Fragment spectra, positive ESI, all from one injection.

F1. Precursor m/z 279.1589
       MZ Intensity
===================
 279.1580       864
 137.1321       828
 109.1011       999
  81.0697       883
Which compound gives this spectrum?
Composition C16H23O4+; not identified further. RT = 3.3 min CE 23.
Peak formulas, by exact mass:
- 81.0697 = C6H9+ loss of C10H14O4
- 109.1011 = C8H13+ loss of C8H10O4
- 137.1321 = C10H17+ loss of C6H6O4
- 279.1580 = precursor

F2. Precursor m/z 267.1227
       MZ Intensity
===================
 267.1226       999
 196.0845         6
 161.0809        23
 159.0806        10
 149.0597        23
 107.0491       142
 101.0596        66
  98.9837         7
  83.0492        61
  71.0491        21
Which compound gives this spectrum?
Composition C14H19O5+; not identified further. RT = 3.3 min CE 23.
Peak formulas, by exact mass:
- 71.0491 = C4H7O+ loss of C10H12O4
- 83.0492 = C5H7O+ loss of C9H12O4
- 101.0596 = C5H9O2+ loss of C9H10O3
- 107.0491 = C7H7O+ loss of C7H12O4
- 149.0597 = C9H9O2+ loss of C5H10O3
- 159.0806 = C11H11O+ loss of C3H8O4
- 161.0809 = C7H13O4+ loss of C7H6O
- 267.1226 = precursor

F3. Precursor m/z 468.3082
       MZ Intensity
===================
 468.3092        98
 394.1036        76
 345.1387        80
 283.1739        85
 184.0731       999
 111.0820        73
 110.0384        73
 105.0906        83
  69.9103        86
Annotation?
Composition C22H47NO7P+; not identified further. Likely class: Glycerophospholipids. RT = 3.3 min CE 23.
Peak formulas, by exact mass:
- 105.0906 = C5H13O2+
- 184.0731 = C5H15NO4P+
- 468.3092 = precursor

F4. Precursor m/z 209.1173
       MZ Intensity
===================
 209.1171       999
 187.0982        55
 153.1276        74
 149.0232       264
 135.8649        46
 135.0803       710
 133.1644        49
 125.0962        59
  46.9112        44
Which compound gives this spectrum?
Composition C12H17O3+; not identified further. RT = 3.4 min CE 23.
Peak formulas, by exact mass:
- 125.0962 = C8H13O+ loss of C4H4O2
- 135.0803 = C9H11O+ loss of C3H6O2
- 153.1276 = C10H17O+ loss of C2O2
- 209.1171 = precursor

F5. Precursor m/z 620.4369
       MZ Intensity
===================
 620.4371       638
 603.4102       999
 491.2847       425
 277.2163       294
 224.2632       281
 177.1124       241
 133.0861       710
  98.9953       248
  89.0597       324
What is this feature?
Composition C32H62NO10+; not identified further. RT = 3.4 min CE 23.
Peak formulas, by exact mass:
- 89.0597 = C4H9O2+
- 133.0861 = C6H13O3+
- 177.1124 = C8H17O4+
- 277.2163 = C18H29O2+
- 491.2847 = C24H43O10+ loss of C8H19N
- 603.4102 = C32H59O10+ loss of NH3
- 620.4371 = precursor

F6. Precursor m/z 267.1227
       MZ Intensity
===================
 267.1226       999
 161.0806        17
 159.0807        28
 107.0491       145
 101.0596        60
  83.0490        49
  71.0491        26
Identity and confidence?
Composition C14H19O5+; not identified further. RT = 3.5 min CE 23.
Peak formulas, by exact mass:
- 71.0491 = C4H7O+ loss of C10H12O4
- 83.0490 = C5H7O+ loss of C9H12O4
- 101.0596 = C5H9O2+ loss of C9H10O3
- 107.0491 = C7H7O+ loss of C7H12O4
- 159.0807 = C11H11O+ loss of C3H8O4
- 161.0806 = C7H13O4+ loss of C7H6O
- 267.1226 = precursor

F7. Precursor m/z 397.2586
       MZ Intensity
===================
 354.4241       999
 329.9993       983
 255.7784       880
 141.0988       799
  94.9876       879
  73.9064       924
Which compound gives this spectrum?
No annotation. RT = 3.5 min CE 23.

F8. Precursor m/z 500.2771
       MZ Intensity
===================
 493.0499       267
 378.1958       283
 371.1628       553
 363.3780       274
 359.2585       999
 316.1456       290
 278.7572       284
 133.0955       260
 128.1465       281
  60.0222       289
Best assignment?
Fragments are those of a lysophosphatidylethanolamine. Mass fits LPE 20:5, C25H42NO7P, as [M+H]+. The chain is known only by its carbons and double bonds. RT = 3.6 min CE 23.
Peak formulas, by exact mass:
- 359.2585 = C23H35O3+ loss of C2H8NO4P
- 371.1628 = C18H28O6P+ loss of C7H15NO
- 378.1958 = C21H31O4P+•

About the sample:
Species: Homo sapiens
Instrument: Thermo Orbitrap Exploris 240
Study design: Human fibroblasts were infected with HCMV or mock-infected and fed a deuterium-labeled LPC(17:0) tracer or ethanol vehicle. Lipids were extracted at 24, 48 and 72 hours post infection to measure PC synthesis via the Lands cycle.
Sample: strain: HFF-hTERT fibroblasts; time: 24 hours post infection; treatment: mock infection; material: cultured fibroblast cells; infection status: Uninfected
Data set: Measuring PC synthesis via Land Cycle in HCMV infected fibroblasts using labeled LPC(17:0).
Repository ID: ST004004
